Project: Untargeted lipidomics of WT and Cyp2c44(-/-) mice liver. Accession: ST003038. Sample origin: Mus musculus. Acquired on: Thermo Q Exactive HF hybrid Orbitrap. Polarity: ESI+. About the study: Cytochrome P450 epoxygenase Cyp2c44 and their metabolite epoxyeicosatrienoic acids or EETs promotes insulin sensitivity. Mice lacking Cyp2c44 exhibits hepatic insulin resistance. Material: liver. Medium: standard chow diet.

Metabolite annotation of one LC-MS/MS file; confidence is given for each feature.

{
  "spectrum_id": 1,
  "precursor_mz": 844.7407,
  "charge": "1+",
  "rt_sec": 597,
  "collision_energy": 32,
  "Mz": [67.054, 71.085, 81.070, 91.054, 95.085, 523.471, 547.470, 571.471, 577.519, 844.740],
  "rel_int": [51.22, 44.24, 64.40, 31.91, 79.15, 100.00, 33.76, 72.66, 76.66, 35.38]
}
Level 3: TG 50:4 | C53H94O6 | [M+NH4]+.

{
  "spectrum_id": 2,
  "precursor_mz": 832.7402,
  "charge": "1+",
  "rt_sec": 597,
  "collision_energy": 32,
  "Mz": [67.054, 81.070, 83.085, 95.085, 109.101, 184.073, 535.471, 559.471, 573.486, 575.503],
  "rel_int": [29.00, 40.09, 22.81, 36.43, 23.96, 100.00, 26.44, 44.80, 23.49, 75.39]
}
The ion is best explained as C52H98NO6+.

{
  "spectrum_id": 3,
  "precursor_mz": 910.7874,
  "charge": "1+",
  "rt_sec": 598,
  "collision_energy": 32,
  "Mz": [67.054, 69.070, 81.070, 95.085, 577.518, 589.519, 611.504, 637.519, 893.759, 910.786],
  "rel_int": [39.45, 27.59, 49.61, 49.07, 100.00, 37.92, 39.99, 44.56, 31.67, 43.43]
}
[M+NH4]+ of TG 55:6, C58H100O6 (rule-based lipid annotation).

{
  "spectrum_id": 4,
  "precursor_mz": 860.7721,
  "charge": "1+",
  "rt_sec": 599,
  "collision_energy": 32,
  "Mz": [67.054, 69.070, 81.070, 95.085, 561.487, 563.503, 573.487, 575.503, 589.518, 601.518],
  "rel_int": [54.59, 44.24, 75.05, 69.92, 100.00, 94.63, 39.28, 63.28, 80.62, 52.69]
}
Level 3: TG 51:3 | C54H98O6 | [M+NH4]+.

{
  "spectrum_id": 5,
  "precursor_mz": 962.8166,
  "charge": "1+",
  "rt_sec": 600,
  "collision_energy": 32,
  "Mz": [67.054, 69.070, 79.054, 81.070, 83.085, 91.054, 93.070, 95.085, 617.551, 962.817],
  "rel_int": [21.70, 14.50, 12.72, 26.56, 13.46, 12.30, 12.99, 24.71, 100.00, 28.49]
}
[M+NH4]+ of TG 59:8, C62H104O6 (rule-based lipid annotation).

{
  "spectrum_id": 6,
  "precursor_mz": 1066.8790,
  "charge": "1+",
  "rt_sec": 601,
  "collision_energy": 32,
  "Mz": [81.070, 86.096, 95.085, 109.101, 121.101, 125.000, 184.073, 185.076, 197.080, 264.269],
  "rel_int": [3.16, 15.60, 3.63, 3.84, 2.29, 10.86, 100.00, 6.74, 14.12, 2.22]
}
Not annotated.

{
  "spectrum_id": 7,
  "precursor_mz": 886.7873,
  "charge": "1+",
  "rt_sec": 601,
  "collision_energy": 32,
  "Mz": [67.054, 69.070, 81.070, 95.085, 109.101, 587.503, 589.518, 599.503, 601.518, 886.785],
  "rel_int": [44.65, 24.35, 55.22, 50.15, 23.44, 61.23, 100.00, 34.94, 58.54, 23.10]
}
Fragments: 589.518 C38H69O4+, 587.503 C38H67O4+. triacylglycerol; TG 53:4; C56H100O6; [M+NH4]+.

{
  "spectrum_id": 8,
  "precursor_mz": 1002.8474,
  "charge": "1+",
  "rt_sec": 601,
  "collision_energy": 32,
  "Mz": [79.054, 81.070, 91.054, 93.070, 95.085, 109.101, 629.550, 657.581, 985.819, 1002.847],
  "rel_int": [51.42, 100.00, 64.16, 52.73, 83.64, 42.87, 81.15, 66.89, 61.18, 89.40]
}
Fragments: 95.085 C7H11+, 81.070 C6H9+. Level 3: TG 62:9 | C65H108O6 | [M+NH4]+.

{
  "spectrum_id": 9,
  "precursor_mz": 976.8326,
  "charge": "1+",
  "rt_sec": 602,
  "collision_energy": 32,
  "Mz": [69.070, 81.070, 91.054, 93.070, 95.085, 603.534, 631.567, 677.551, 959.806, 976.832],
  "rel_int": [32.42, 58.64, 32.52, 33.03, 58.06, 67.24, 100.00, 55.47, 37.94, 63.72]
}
Fragment formulas: 959.806 C63H107O6+, 677.551 C45H73O4+, 631.567 C41H75O4+, 603.534 C39H71O4+, 95.085 C7H11+, 81.070 C6H9+. Lipid: TG 60:8 (C63H106O6, [M+NH4]+).

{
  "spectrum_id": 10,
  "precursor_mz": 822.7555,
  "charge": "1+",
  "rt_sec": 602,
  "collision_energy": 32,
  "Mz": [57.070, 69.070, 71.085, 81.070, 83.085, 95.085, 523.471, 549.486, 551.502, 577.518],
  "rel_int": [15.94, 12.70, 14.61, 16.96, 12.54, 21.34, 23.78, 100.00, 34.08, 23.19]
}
Main product ions: 577.518 C37H69O4+, 551.502 C35H67O4+, 549.486 C35H65O4+, 523.471 C33H63O4+, 95.085 C7H11+, 81.070 C6H9+. [M+NH4]+ of TG 48:1, C51H96O6 (rule-based lipid annotation).

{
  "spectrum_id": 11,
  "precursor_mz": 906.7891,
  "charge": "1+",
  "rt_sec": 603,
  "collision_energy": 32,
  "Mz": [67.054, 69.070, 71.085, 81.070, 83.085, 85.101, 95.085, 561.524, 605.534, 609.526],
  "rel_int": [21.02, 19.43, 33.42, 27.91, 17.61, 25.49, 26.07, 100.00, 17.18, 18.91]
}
The ion is C59H104NO5+. This ion alone may not settle the call. (p = 0.93)

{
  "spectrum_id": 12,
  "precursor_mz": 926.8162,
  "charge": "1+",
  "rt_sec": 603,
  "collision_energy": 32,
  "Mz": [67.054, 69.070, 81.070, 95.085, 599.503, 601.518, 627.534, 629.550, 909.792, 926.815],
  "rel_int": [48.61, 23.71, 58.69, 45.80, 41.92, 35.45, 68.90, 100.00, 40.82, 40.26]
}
Fragments: 629.550 C41H73O4+, 627.534 C41H71O4+, 81.070 C6H9+, 67.054 C5H7+. triacylglycerol; TG 56:5; C59H104O6; [M+NH4]+.

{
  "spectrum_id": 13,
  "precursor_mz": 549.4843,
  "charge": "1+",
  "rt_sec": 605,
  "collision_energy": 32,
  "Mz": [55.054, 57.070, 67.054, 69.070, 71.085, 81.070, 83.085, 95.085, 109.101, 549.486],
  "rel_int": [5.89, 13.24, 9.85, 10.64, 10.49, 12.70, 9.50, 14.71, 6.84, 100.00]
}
Likely formula C35H66O5 ([M+H-H2O]+, ion C35H65O4+). Class: Glycerolipids. (p = 0.97)

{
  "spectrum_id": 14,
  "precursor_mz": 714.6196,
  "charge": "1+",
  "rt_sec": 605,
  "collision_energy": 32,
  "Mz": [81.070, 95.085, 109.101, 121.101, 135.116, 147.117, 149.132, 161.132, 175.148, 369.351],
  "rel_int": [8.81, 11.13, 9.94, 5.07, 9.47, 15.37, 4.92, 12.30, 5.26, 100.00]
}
CE 22:6, C49H76O2, [M+NH4]+; cholesteryl ester by its class-specific fragments.

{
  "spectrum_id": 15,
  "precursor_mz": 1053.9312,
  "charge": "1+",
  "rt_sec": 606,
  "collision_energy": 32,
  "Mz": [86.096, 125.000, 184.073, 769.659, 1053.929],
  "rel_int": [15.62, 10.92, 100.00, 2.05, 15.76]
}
Unknown.

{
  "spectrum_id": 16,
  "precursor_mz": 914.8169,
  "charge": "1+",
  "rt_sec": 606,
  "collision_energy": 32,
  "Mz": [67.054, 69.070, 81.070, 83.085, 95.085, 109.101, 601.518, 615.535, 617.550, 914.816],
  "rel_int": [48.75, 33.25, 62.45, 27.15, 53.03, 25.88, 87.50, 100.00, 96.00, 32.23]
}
Fragment formulas: 617.550 C40H73O4+, 615.535 C40H71O4+, 601.518 C39H69O4+, 81.070 C6H9+. Level 3: TG 55:4 | C58H104O6 | [M+NH4]+.

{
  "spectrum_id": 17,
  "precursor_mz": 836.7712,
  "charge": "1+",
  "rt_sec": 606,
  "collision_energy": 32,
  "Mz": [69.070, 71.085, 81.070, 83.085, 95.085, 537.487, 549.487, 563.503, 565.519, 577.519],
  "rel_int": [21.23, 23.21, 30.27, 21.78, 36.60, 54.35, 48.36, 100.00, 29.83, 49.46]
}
Peaks explained: 577.519 C37H69O4+, 563.503 C36H67O4+, 549.487 C35H65O4+, 537.487 C34H65O4+, 95.085 C7H11+, 81.070 C6H9+. triacylglycerol; TG 49:1; C52H98O6; [M+NH4]+.

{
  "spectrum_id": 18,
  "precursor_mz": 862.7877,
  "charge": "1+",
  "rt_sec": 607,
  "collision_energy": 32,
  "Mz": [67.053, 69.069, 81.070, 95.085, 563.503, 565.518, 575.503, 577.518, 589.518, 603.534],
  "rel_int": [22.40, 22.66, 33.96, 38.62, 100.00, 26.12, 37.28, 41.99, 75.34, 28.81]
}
triacylglycerol; TG 51:2; C54H100O6; [M+NH4]+. Sum composition; the individual chains are not resolved.

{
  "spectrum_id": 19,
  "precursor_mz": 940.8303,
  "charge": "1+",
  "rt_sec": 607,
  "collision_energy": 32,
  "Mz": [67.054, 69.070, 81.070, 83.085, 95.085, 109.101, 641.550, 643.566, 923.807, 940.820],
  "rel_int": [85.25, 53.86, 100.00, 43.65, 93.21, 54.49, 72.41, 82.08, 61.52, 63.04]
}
Assigned ions: 643.566 C42H75O4+, 95.085 C7H11+, 81.070 C6H9+, 67.054 C5H7+. [M+NH4]+ of TG 57:5, C60H106O6 (rule-based lipid annotation).

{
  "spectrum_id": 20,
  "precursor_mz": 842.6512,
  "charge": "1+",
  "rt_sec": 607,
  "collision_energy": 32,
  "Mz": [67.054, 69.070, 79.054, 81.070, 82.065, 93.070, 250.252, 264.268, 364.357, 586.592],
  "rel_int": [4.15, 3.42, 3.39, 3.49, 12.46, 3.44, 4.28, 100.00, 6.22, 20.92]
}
No confident match or formula.

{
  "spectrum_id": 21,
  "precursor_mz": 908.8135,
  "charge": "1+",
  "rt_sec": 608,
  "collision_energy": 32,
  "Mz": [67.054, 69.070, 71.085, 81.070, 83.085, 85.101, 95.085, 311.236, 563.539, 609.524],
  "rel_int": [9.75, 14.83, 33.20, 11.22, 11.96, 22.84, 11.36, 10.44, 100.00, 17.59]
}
Main product ions: 563.539 C37H71O3+, 71.085 C5H11+. Likely formula C59H102O5 ([M+NH4]+, ion C59H106NO5+). Class: Glycerolipids. (p = 0.92)

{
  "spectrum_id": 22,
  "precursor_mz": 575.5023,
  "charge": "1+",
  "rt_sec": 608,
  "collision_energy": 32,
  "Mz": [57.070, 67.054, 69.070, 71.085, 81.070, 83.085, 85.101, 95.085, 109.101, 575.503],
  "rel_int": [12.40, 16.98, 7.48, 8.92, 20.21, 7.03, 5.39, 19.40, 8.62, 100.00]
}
The ion is C37H67O4+. Class: Glycerolipids. (p = 1.00)

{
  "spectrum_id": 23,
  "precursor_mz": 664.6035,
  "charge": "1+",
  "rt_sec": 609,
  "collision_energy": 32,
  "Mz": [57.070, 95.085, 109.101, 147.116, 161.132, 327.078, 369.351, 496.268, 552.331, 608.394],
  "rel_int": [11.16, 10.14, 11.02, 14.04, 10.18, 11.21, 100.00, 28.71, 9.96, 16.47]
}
Fragments: 369.351 C27H45+, 161.132 C12H17+, 147.116 C11H15+, 109.101 C8H13+, 95.085 C7H11+, 57.070 C4H9+. Level 3: CE 18:3 | C45H74O2 | [M+NH4]+.

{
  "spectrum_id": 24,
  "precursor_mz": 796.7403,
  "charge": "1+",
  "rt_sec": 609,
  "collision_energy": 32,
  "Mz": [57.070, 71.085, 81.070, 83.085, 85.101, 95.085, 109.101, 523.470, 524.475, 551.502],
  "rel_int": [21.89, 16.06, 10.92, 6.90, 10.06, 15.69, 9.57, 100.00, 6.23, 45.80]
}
Peaks explained: 551.502 C35H67O4+, 523.470 C33H63O4+. Level 3: TG 46:0 | C49H94O6 | [M+NH4]+.

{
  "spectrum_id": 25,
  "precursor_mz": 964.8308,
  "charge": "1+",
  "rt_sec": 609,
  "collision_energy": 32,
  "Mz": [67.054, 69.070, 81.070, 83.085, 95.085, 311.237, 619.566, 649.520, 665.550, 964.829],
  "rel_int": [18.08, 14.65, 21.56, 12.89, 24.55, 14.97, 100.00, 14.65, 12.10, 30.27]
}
Level 3: TG 59:7 | C62H106O6 | [M+NH4]+.

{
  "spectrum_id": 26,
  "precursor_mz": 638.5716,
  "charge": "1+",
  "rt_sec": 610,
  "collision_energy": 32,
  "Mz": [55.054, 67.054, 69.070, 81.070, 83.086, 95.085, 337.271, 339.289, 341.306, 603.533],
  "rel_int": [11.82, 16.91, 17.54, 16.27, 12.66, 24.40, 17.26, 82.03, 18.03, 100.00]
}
diacylglycerol; DG 18:1_18:1; C39H72O5; [M+NH4]+.

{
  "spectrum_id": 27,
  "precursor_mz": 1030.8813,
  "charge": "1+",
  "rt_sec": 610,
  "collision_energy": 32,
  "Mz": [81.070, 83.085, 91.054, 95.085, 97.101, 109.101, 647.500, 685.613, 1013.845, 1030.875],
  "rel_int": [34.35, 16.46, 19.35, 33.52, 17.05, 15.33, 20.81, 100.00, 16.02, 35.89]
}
Ion formula probably C67H116NO6+.

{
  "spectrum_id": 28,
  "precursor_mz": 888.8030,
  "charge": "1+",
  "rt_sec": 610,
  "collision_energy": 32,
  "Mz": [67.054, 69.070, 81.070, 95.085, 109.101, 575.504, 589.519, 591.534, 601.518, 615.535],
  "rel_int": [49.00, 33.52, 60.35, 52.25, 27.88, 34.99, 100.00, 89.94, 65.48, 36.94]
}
Lipid: TG 53:3 (C56H102O6, [M+NH4]+).

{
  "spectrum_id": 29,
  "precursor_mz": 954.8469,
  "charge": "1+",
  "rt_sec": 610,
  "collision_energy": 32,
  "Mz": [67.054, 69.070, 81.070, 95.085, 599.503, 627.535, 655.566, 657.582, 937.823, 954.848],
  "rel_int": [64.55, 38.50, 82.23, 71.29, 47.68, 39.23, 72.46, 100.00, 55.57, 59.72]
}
Peaks explained: 657.582 C43H77O4+, 655.566 C43H75O4+, 81.070 C6H9+. Lipid: TG 58:5 (C61H108O6, [M+NH4]+).

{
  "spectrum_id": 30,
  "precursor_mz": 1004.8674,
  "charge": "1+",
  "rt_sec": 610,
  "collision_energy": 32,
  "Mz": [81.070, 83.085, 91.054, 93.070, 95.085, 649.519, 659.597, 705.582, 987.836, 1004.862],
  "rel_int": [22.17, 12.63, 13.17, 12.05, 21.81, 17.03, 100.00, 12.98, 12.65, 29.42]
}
triacylglycerol; TG 62:8; C65H110O6; [M+NH4]+.

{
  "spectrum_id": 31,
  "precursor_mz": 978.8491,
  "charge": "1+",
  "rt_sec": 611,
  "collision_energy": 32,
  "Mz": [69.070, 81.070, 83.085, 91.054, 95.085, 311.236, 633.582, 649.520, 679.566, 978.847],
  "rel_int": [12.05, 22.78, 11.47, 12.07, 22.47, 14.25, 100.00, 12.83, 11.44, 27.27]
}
Fragments: 649.520 C43H69O4+, 633.582 C41H77O4+, 311.236 C22H31O+, 95.085 C7H11+, 91.054 C7H7+, 81.070 C6H9+. Level 3: TG 60:7 | C63H108O6 | [M+NH4]+.

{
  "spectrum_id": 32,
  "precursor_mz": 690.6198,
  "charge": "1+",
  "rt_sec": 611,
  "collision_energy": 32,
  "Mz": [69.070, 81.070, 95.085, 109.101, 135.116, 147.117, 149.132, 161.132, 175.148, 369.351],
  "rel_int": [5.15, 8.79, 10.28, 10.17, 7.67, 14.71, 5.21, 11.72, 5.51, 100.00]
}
cholesteryl ester; CE 20:4; C47H76O2; [M+NH4]+.

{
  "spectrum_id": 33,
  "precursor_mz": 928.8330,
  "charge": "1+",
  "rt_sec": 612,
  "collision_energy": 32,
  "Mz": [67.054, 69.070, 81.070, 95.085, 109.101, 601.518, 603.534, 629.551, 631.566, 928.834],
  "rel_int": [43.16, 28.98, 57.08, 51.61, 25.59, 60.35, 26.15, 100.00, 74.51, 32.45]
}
triacylglycerol; TG 56:4; C59H106O6; [M+NH4]+. Only the total of carbons and double bonds is known.

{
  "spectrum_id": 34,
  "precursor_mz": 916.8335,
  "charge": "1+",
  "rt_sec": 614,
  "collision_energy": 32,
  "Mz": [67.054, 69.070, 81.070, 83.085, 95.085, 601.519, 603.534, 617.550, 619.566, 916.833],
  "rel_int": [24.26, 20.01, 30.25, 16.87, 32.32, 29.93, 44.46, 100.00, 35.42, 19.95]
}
Fragments: 619.566 C40H75O4+, 617.550 C40H73O4+, 603.534 C39H71O4+. [M+NH4]+ of TG 55:3, C58H106O6 (rule-based lipid annotation).

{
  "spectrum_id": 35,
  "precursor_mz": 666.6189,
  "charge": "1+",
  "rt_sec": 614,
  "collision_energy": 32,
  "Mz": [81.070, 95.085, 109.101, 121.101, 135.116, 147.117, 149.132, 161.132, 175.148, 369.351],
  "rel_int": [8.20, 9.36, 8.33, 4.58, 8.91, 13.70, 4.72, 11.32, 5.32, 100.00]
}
Main product ions: 369.351 C27H45+, 161.132 C12H17+, 147.117 C11H15+. CE 18:2, C45H76O2, [M+NH4]+; cholesteryl ester by its class-specific fragments.

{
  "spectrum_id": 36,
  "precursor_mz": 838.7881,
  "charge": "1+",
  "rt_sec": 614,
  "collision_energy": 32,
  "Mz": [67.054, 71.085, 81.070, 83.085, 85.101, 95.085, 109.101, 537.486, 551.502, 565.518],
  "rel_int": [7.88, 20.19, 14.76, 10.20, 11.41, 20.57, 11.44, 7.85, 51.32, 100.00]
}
triacylglycerol; TG 49:0; C52H100O6; [M+NH4]+.

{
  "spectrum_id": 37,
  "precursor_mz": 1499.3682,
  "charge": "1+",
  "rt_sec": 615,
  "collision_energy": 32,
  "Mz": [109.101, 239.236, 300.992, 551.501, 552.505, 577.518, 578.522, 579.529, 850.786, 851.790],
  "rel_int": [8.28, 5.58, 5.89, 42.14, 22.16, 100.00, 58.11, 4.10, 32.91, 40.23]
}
Not annotated.

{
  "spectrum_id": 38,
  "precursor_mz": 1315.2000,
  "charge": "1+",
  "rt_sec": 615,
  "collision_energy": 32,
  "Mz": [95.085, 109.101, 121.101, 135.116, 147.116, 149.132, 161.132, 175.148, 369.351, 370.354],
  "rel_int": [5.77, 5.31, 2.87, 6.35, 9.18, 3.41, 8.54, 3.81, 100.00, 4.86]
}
Lipid CE 18:2 (C45H76O2, [2M+NH4]+); chains and positions are not fixed. This ion alone may not settle the call. (p = 0.91)
